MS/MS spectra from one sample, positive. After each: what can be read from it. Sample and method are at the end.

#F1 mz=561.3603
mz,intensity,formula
561.3606,100,C25H49N6O8+ precursor
201.1232,90,C9H17N2O3+
243.1338,73,C11H19N2O4+
257.1494,64,
319.2338,40,C14H31N4O4+
305.2181,34,
401.2393,17,C18H33N4O6+
443.2497,10,C20H35N4O7+
457.2654,10,
183.1127,8,C9H15N2O2+
187.1076,7,
361.2443,7,C16H33N4O5+
165.1022,7,C9H13N2O+
375.2601,5,
Best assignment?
C25H48N6O8, [M+H]+: deferoxamine or an isomer (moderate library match). CC(=O)N(O)CCCCCNC(=O)CCC(=O)N(O)CCCCCNC(=O)CCC(=O)N(O)CCCCCN. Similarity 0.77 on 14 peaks. Eluted at 2.4 min.

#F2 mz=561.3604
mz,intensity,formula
243.1339,100,C11H19N2O4+
218.1499,83,
201.1232,45,C9H17N2O3+
561.3604,14,C25H49N6O8+ precursor
401.2393,10,C18H33N4O6+
319.2339,10,C14H31N4O4+
300.1552,9,
244.1375,6,
229.1183,5,
443.2499,5,C20H35N4O7+
460.2762,4,
283.1285,4,C13H19N2O5+
219.1536,4,
187.1076,4,
Annotation?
Formula C25H48N6O8, ion [M+H]+. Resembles deferoxamine (CC(=O)N(O)CCCCCNC(=O)CCC(=O)N(O)CCCCCNC(=O)CCC(=O)N(O)CCCCCN) but not peak for peak; possibly an isomer. Class: Carboxylic acids and derivatives. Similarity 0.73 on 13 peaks. Eluted at 2.0 min.

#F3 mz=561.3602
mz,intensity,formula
243.1338,100,C11H19N2O4+
561.3605,80,C25H49N6O8+ precursor
201.1231,63,C9H17N2O3+
319.2338,52,C14H31N4O4+
443.2497,13,C20H35N4O7+
401.2392,12,C18H33N4O6+
361.2444,8,C16H33N4O5+
183.1127,5,C9H15N2O2+
244.1373,4,
165.1022,4,C9H13N2O+
144.1018,3,C7H14NO2+
102.0912,3,C5H12NO+
320.2372,2,
119.1178,2,C5H15N2O+
Annotation?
C25H48N6O8, seen as [M+H]+. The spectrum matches deferoxamine, CC(=O)N(O)CCCCCNC(=O)CCC(=O)N(O)CCCCCNC(=O)CCC(=O)N(O)CCCCCN (MSI level 2). Belongs to Organic acids and derivatives / Carboxylic acids and derivatives. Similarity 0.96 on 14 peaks. Eluted at 2.2 min.

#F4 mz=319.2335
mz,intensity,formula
201.1232,100,C9H17N2O3+
319.2339,43,C14H31N4O4+ precursor
102.0913,12,C5H12NO+
119.1179,11,C5H15N2O+
154.0862,7,C8H12NO2+
165.1022,7,C9H13N2O+
100.0393,6,C4H6NO2+
202.1268,4,
138.0913,2,
137.1073,2,
112.0392,1,
183.1128,1,
168.1018,1,
122.0963,1,
Which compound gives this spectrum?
Composition C14H31N4O4+; not identified further. May be an in-source fragment. Estimated probability 0.93. Eluted at 2.3 min.

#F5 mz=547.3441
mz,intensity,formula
229.1182,100,C10H17N2O4+
547.3446,96,C24H47N6O8+ precursor
319.2338,49,C14H31N4O4+
201.1232,41,C9H17N2O3+
187.1076,38,C8H15N2O3+
243.1338,23,C11H19N2O4+
429.2342,16,C19H33N4O7+
305.2181,15,C13H29N4O4+
130.0862,11,C6H12NO2+
387.2236,11,C17H31N4O6+
347.2286,8,C15H31N4O5+
230.1218,6,
320.2372,5,
169.0970,4,C8H13N2O2+
Annotation?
Composition C24H47N6O8+; not identified further. Likely class: Fatty Acyls. Estimated probability 1.00. Eluted at 2.1 min.

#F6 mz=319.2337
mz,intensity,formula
201.1232,100,C9H17N2O3+
319.2338,46,C14H31N4O4+ precursor
102.0913,12,C5H12NO+
119.1179,11,C5H15N2O+
154.0862,7,C8H12NO2+
165.1022,6,C9H13N2O+
100.0392,6,C4H6NO2+
202.1266,5,
138.0912,2,
137.1073,1,
188.0704,1,
112.0392,1,
183.1128,1,
168.1019,1,
Which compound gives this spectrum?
Ion C14H31N4O4+, likely [M+H]+ of C14H30N4O4; structure open. Estimated probability 0.91. Eluted at 2.0 min.
Candidates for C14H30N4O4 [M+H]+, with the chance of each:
NCCCCCN(O)C(=O)CCC(=O)NCCCCCNO (in silico): 15%
NCCCCCN(O)C(=O)CCC(=O)N(O)CCCCCN (in silico): 6%
not listed: 79%

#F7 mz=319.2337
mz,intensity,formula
201.1233,100,C9H17N2O3+
319.2339,42,C14H31N4O4+ precursor
102.0913,14,C5H12NO+
119.1179,11,C5H15N2O+
154.0862,8,C8H12NO2+
165.1023,7,C9H13N2O+
100.0393,6,C4H6NO2+
273.0869,5,
202.1268,5,
138.0913,2,
243.1339,2,
130.0651,2,
144.1019,2,
137.1073,2,
Best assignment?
Composition C14H31N4O4+; not identified further. May be an in-source fragment. Estimated probability 0.93. Eluted at 2.4 min.

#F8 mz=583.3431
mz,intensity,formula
583.3427,100,C25H48N6NaO8+ precursor
483.2426,25,C20H36N4NaO8+
383.2267,8,C16H32N4NaO5+
283.1264,6,C11H20N2NaO5+
484.2457,3,
183.1104,3,C7H16N2NaO2+
323.2053,2,
423.2215,2,C18H32N4NaO6+
523.3214,1,C23H44N6NaO6+ (C2H4O2 lost)
223.1053,1,C9H16N2NaO3+
384.2310,1,
106.0627,1,
465.2330,1,
116.0705,1,
What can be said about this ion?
deferoxamine, CC(=O)N(O)CCCCCNC(=O)CCC(=O)N(O)CCCCCNC(=O)CCC(=O)N(O)CCCCCN or a close isomer (C25H48N6O8, [M+Na]+). Likely class: Fatty Acyls. Estimated probability 1.00. Eluted at 2.3 min.
Candidates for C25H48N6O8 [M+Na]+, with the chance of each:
deferoxamine, CC(=O)N(O)CCCCCNC(=O)CCC(=O)N(O)CCCCCNC(=O)CCC(=O)N(O)CCCCCN: 36%
CCCC(CNC(=O)CCC(=O)N(O)CCCCCN)N(O)C(=O)CCC(=O)NCCCCCN(O)C(C)=O: 10%
CCC(=O)N(C(=O)N(O)CCCCCN)C(CC)CCN(O)C(=O)CCC(=O)NCCCCCN(O)C(C)=O: 9%
CC(=O)ONCCCCCNC(=O)CCC(=O)N(O)CCCCCNC(=O)CCC(=O)N(O)CCCCCN: 8%
not listed: 37%

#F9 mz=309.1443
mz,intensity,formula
204.1017,100,C12H14NO2+
121.0647,69,C8H9O+
130.0498,48,C5H8NO3+
249.1232,39,C13H17N2O3+ (C2H4O2 lost)
138.0912,37,C8H12NO+
221.1283,29,C12H17N2O2+ (C3H4O3 lost)
267.1337,20,C13H19N2O4+ (C2H2O lost)
263.1388,18,C14H19N2O3+ (CH2O2 lost)
172.0603,12,C7H10NO4+
250.1072,11,C13H16NO4+ (C2H5NO lost)
203.1177,9,C12H15N2O+
309.1438,8,C15H21N2O5+ precursor
291.1336,8,C15H19N2O4+ (H2O lost)
205.1052,5,
Annotation?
Ion C15H21N2O5+, likely [M+H]+ of C15H20N2O5; structure open. Likely class: Carboxylic acids and derivatives. Estimated probability 0.99. Eluted at 1.9 min.
Candidates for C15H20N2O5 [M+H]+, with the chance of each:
CC(=O)NC(CCC(=O)NCCc1ccc(O)cc1)C(=O)O (in silico): 15%
CC(=O)NC(CCC(=O)O)C(=O)NCCc1ccc(O)cc1: 9%
not listed: 76%

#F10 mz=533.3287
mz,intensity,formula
229.1182,100,C10H17N2O4+
533.3275,67,C23H45N6O8+ precursor
187.1076,51,C8H15N2O3+
305.2181,50,C13H29N4O4+
201.1232,36,C9H17N2O3+
227.1389,27,C11H19N2O3+
243.1338,26,C11H19N2O4+
228.1426,21,
429.2343,16,C19H33N4O7+
291.2025,13,C12H27N4O4+
387.2238,13,C17H31N4O6+
130.0862,11,C6H12NO2+
306.2217,10,
347.2288,8,C15H31N4O5+
Identity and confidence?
Ion C23H45N6O8+, likely [M+H]+ of C23H44N6O8; structure open. Likely class: Fatty Acyls. Estimated probability 0.98. Eluted at 2.0 min.

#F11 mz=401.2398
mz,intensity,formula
201.1233,100,C9H17N2O3+
357.1454,88,
401.2397,26,C18H33N4O6+ precursor
301.1195,19,
358.1486,12,
183.1129,11,C9H15N2O2+
154.0862,10,C8H12NO2+
165.1023,10,C9H13N2O+
102.0913,9,C5H12NO+
100.0393,9,C4H6NO2+
283.1289,7,C13H19N2O5+
202.1269,6,
166.0864,5,C9H12NO2+
116.0705,5,C5H10NO2+
Annotation?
Composition C18H33N4O6+; not identified further. Likely class: Macrolactams. Estimated probability 1.00. Eluted at 2.4 min.

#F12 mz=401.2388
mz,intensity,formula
201.1232,100,C9H17N2O3+
401.2393,31,C18H33N4O6+ precursor
183.1127,12,C9H15N2O2+
165.1022,11,C9H13N2O+
154.0862,9,C8H12NO2+
283.1287,8,C13H19N2O5+
100.0392,8,C4H6NO2+
102.0913,8,
166.0862,6,C9H12NO2+
202.1267,5,
138.0913,3,C8H12NO+
282.1447,3,
137.1072,2,C8H13N2+
184.0967,2,C9H14NO3+
What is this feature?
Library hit: Bisucaberin; C18H32N4O6; [M+H]+; O=C1CCC(=O)N(O)CCCCCNC(=O)CCC(=O)N(O)CCCCCN1. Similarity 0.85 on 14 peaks. Eluted at 2.3 min.

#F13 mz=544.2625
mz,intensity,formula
316.1139,100,C12H18N3O7+
227.1026,69,C10H15N2O4+
300.1553,69,C13H22N3O5+
429.1979,69,C18H29N4O8+
171.1127,56,C8H15N2O2+
259.0923,45,C10H15N2O6+
116.0706,43,C5H10NO2+
187.0712,32,C7H11N2O4+
401.2029,28,C17H29N4O7+
446.1259,17,
102.0549,16,C4H8NO2+
241.0817,16,C10H13N2O5+
446.0986,13,
298.1037,10,C12H16N3O6+
Identity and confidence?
Ion C23H38N5O10+, likely [M+H]+ of C23H37N5O10; structure open. Estimated probability 1.00. Eluted at 1.5 min.

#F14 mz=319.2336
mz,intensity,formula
201.1232,100,C9H17N2O3+
319.2338,42,C14H31N4O4+ precursor
102.0913,12,C5H12NO+
119.1179,12,C5H15N2O+
154.0862,7,C8H12NO2+
165.1022,7,C9H13N2O+
100.0392,6,C4H6NO2+
202.1267,5,
138.0913,2,
137.1073,2,
112.0392,1,
122.0963,1,
183.1128,1,
168.1019,1,
Best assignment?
Composition C14H31N4O4+; not identified further. May be an in-source fragment. Estimated probability 0.93. Eluted at 2.2 min.

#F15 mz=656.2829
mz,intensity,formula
656.2826,100,C31H39FN7O8+ precursor
414.1559,21,
496.1615,15,C24H23FN5O6+
638.2725,10,C31H37FN7O7+ (H2O lost)
397.1536,7,C25H21N2O3+
315.0634,4,
468.1656,3,C25H26NO8+
373.1115,3,C12H17N6O8+
379.1419,3,C17H20FN4O5+
497.1653,2,
299.0688,2,C13H8FN6O2+
397.1291,2,
317.1529,2,
366.1478,2,
Best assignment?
C31H39FN7O8+ fits the precursor and fragments; [M+H]+ of C31H38FN7O8. Structure not assigned. Eluted at 2.4 min.

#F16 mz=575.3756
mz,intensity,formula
257.1494,100,C12H21N2O4+
575.3763,90,C26H51N6O8+ precursor
201.1232,81,C9H17N2O3+
319.2339,65,C14H31N4O4+
401.2393,18,C18H33N4O6+
457.2654,15,C21H37N4O7+
375.2600,8,C17H35N4O5+
183.1127,8,C9H15N2O2+
165.1022,7,C9H13N2O+
258.1530,7,
320.2373,5,
102.0913,4,C5H12NO+
202.1267,4,
158.1176,3,C8H16NO2+
Annotation?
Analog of deferoxamine (CC(=O)N(O)CCCCCNC(=O)CCC(=O)N(O)CCCCCNC(=O)CCC(=O)N(O)CCCCCN); mass difference +14.0157, +CH2. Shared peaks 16, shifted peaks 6. Formula C26H50N6O8, [M+H]+. Suggests one more CH2 (methylated form or homolog). Treat the relationship as a lead only. Eluted at 2.5 min.

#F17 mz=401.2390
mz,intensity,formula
201.1233,100,C9H17N2O3+
401.2394,33,C18H33N4O6+ precursor
183.1128,12,C9H15N2O2+
165.1023,11,C9H13N2O+
102.0914,9,
283.1289,8,C13H19N2O5+
100.0393,8,C4H6NO2+
154.0863,8,C8H12NO2+
166.0863,6,C9H12NO2+
202.1267,5,
138.0913,3,C8H12NO+
282.1449,3,
357.1452,3,
137.1074,2,C8H13N2+
What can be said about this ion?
Formula C18H32N4O6, ion [M+H]+. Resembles Bisucaberin (O=C1CCC(=O)N(O)CCCCCNC(=O)CCC(=O)N(O)CCCCCN1) but not peak for peak; possibly an isomer. Belongs to Phenylpropanoids and polyketides > Macrolactams. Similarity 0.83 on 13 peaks. Possibly an in-source product of F16. Eluted at 2.5 min.

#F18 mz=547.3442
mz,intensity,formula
243.1337,100,C11H19N2O4+
547.3445,57,C24H47N6O8+ precursor
201.1231,53,C9H17N2O3+
305.2180,44,C13H29N4O4+
443.2497,14,C20H35N4O7+
401.2392,9,C18H33N4O6+
187.1075,8,C8H15N2O3+
361.2443,6,C16H33N4O5+
244.1373,5,
183.1127,5,C9H15N2O2+
105.1022,4,
165.1022,3,
144.1018,3,
306.2215,2,
What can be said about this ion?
Composition C24H47N6O8+; not identified further. Likely class: Fatty Acyls. Estimated probability 1.00. Eluted at 2.1 min.

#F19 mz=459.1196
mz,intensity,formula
317.1529,100,C14H25N2O4S+
361.1426,33,C15H25N2O6S+ (H3PO4 lost)
261.1267,15,C11H21N2O3S+
318.1562,8,
215.0847,6,C9H15N2O2S+
159.0588,5,C6H11N2OS+
184.0969,5,C9H14NO3+
362.1454,4,
116.0706,4,
183.0416,2,
299.1426,2,
243.1161,2,
175.0534,2,
328.1141,2,
Best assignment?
Ion C15H28N2O10PS+, likely [M+H]+ of C15H27N2O10PS; structure open. Likely class: Carboxylic acids and derivatives. Estimated probability 0.91. Eluted at 1.9 min.
Candidates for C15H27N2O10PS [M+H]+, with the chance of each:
CC(C(=O)O)C(=O)SCCNC(=O)CCNC(=O)C(O)C(C)(C)COP(=O)(O)O: 17%
not listed: 83%

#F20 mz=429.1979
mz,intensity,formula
116.0706,100,C5H10NO2+
270.1084,46,C11H16N3O5+
288.1189,37,C11H18N3O6+
224.1029,21,C10H14N3O3+
142.0863,20,C7H12NO2+
114.0914,19,C6H12NO+
173.0921,11,C7H13N2O3+
145.0607,11,C5H9N2O3+
257.1131,9,C11H17N2O5+
173.0557,8,C6H9N2O4+
127.0501,6,C5H7N2O2+
252.0978,5,C11H14N3O4+
211.1076,4,C10H15N2O3+
314.1345,4,
What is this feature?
Ion C18H29N4O8+, likely [M+H]+ of C18H28N4O8; structure open. Likely class: Polypeptides. Estimated probability 0.99. Eluted at 1.9 min.

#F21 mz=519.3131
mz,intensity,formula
187.1077,100,C8H15N2O3+
229.1183,98,C10H17N2O4+
422.1413,88,
519.3136,64,C22H43N6O8+ precursor
291.2025,51,C12H27N4O4+
415.2185,16,C18H31N4O7+
130.0862,11,C6H12NO2+
373.2080,11,C16H29N4O6+
333.2131,8,C14H29N4O5+
169.0972,7,C8H13N2O2+
105.1023,5,C4H13N2O+
230.1218,5,
188.1111,4,
151.0866,4,
Best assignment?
Ion C22H43N6O8+, likely [M+H]+ of C22H42N6O8; structure open. Estimated probability 0.98. Eluted at 1.6 min.

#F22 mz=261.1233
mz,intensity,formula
261.1234,100,C14H17N2O3+ precursor
136.0757,45,C8H10NO+
201.1233,11,
233.1284,9,C13H17N2O2+ (CO lost)
155.0815,9,C7H11N2O2+
107.0491,7,C7H7O+
102.0913,5,C5H12NO+
147.0440,3,C9H7O2+
243.1339,3,
100.0393,3,C4H6NO2+
187.1077,2,
130.0863,2,
137.0791,2,
219.1339,1,
Which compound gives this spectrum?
Composition C14H17N2O3+; not identified further. Estimated probability 1.00. Eluted at 1.6 min.

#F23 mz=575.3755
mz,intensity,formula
201.1232,100,C9H17N2O3+
401.2393,92,C18H33N4O6+
484.3127,48,C23H42N5O6+ (C3H9NO2 lost)
166.0862,47,C9H12NO2+
225.1232,19,C11H17N2O3+
243.1338,16,C11H19N2O4+
284.1966,16,C14H26N3O3+
283.1286,14,C13H19N2O5+
543.3496,12,C25H47N6O7+ (CH4O lost)
402.2426,11,
218.1498,10,C9H20N3O3+
183.1127,10,C9H15N2O2+
319.2338,9,C14H31N4O4+
485.3157,7,
Identity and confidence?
Ion C26H51N6O8+, likely [M+H]+ of C26H50N6O8; structure open. Likely class: Fatty Acyls. Estimated probability 0.99. Eluted at 2.2 min.

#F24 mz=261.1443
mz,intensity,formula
201.1232,100,C9H17N2O3+ (C2H4O2 lost)
243.1338,63,C11H19N2O4+ (H2O lost)
219.1339,30,C9H19N2O4+ (C2H2O lost)
144.1019,27,C7H14NO2+
102.0913,24,C5H12NO+
261.1443,10,C11H21N2O5+ precursor
165.1022,9,C9H13N2O+ (C2H8O4 lost)
161.1284,9,C7H17N2O2+
154.0862,7,C8H12NO2+
136.0757,6,C8H10NO+
100.0392,6,C4H6NO2+
119.1179,5,C5H15N2O+
202.1267,4,
244.1375,4,
Best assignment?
Ion C11H21N2O5+, likely [M+H]+ of C11H20N2O5; structure open. Likely class: Fatty Acyls. Estimated probability 0.99. Eluted at 1.4 min.
Candidates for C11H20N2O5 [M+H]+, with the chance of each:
CC(=O)N(O)CCCCCNC(=O)CCC(=O)O (in silico): 20%
not listed: 80%

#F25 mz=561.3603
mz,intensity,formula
243.1338,100,C11H19N2O4+
561.3605,80,C25H49N6O8+ precursor
201.1232,60,C9H17N2O3+
319.2338,52,C14H31N4O4+
443.2497,15,C20H35N4O7+
401.2392,11,C18H33N4O6+
361.2443,8,C16H33N4O5+
244.1374,7,
183.1127,5,C9H15N2O2+
320.2372,5,
165.1022,4,C9H13N2O+
202.1266,3,
144.1018,3,C7H14NO2+
102.0912,3,C5H12NO+
Which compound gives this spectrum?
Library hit: deferoxamine; C25H48N6O8; [M+H]+; C(=O)(CCC(=O)N(O)CCCCCN)NCCCCCN(O)C(=O)CCC(=O)NCCCCCN(O)C(C)=O. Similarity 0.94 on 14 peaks. Eluted at 2.3 min.

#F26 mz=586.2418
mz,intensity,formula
586.2410,100,C27H33FN7O7+ precursor
569.2142,22,C27H30FN6O7+ (NH3 lost)
400.1404,12,
358.1974,11,
482.1453,10,C23H21FN5O6+
227.1028,8,
116.0706,6,C5H10NO2+
570.2188,4,
199.1072,3,C9H15N2O3+
129.1022,2,C6H13N2O+
456.1717,2,C25H21FN6O2+•
213.1233,2,C10H17N2O3+
243.1339,2,C11H19N2O4+
568.2283,2,
Which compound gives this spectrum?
Formula only (level 4): C27H32FN7O7, [M+H]+. Eluted at 2.0 min.

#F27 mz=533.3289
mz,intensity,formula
229.1182,100,C10H17N2O4+
533.3291,93,C23H45N6O8+ precursor
187.1076,92,C8H15N2O3+
305.2181,61,C13H29N4O4+
415.2184,17,C18H31N4O7+
201.1232,11,C9H17N2O3+
130.0862,10,C6H12NO2+
373.2079,8,C16H29N4O6+
169.0971,6,C8H13N2O2+
333.2130,6,C14H29N4O5+
230.1219,5,
306.2218,4,
188.1110,4,
387.2235,3,
Identity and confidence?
Ion C23H45N6O8+, likely [M+H]+ of C23H44N6O8; structure open. Likely class: Fatty Acyls. Estimated probability 0.96. Eluted at 1.8 min.

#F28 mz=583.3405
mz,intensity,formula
583.3428,100,C25H48N6NaO8+ precursor
483.2427,24,C20H36N4NaO8+
383.2268,7,C16H32N4NaO5+
283.1266,6,C11H20N2NaO5+
183.1104,4,C7H16N2NaO2+
484.2454,3,
423.2216,2,C18H32N4NaO6+
323.2060,2,
116.0706,2,C5H10NO2+
523.3224,1,C23H44N6NaO6+ (C2H4O2 lost)
106.0626,1,
384.2305,1,
231.0982,1,
223.1053,1,
Annotation?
deferoxamine, CC(=O)N(O)CCCCCNC(=O)CCC(=O)N(O)CCCCCNC(=O)CCC(=O)N(O)CCCCCN or a close isomer (C25H48N6O8, [M+Na]+). Estimated probability 0.99. Eluted at 2.3 min.
Candidates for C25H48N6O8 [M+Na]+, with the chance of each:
deferoxamine, CC(=O)N(O)CCCCCNC(=O)CCC(=O)N(O)CCCCCNC(=O)CCC(=O)N(O)CCCCCN: 36%
CCCC(CNC(=O)CCC(=O)N(O)CCCCCN)N(O)C(=O)CCC(=O)NCCCCCN(O)C(C)=O: 10%
CCC(=O)N(C(=O)N(O)CCCCCN)C(CC)CCN(O)C(=O)CCC(=O)NCCCCCN(O)C(C)=O: 9%
CC(=O)ONCCCCCNC(=O)CCC(=O)N(O)CCCCCNC(=O)CCC(=O)N(O)CCCCCN: 8%
not listed: 37%

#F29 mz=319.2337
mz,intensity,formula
201.1231,100,C9H17N2O3+
319.2338,46,C14H31N4O4+ precursor
102.0913,12,C5H12NO+
119.1178,11,C5H15N2O+
154.0862,7,C8H12NO2+
165.1022,7,C9H13N2O+
100.0392,6,C4H6NO2+
202.1266,4,
138.0912,2,
137.1072,2,
166.0862,1,
120.0807,1,
183.1127,1,
122.0963,1,
Identity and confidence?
Composition C14H31N4O4+; not identified further. May be an in-source fragment. Estimated probability 0.93. Eluted at 2.5 min.

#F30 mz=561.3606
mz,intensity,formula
243.1338,100,C11H19N2O4+
561.3605,91,C25H49N6O8+ precursor
201.1232,69,C9H17N2O3+
319.2338,55,C14H31N4O4+
443.2498,14,C20H35N4O7+
257.1494,14,
401.2393,14,C18H33N4O6+
361.2444,9,C16H33N4O5+
305.2181,7,
183.1127,7,C9H15N2O2+
165.1022,6,C9H13N2O+
244.1375,5,
320.2372,4,
144.1018,3,C7H14NO2+
What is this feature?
deferoxamine, C25H48N6O8, [M+H]+, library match (level 2). SMILES CC(=O)N(O)CCCCCNC(=O)CCC(=O)N(O)CCCCCNC(=O)CCC(=O)N(O)CCCCCN. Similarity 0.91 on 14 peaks. Eluted at 2.5 min.

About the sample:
Source: Streptomyces sp.
Instrument: Q Exactive
Preparation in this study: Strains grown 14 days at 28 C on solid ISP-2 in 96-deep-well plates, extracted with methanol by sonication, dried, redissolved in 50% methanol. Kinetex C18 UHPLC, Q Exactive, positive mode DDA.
Run details: material: culture extract; medium: ISP-2 agar; extract: methanol; method: C18 reversed phase, positive mode DDA, Q Exactive; time: 14 days
Dataset: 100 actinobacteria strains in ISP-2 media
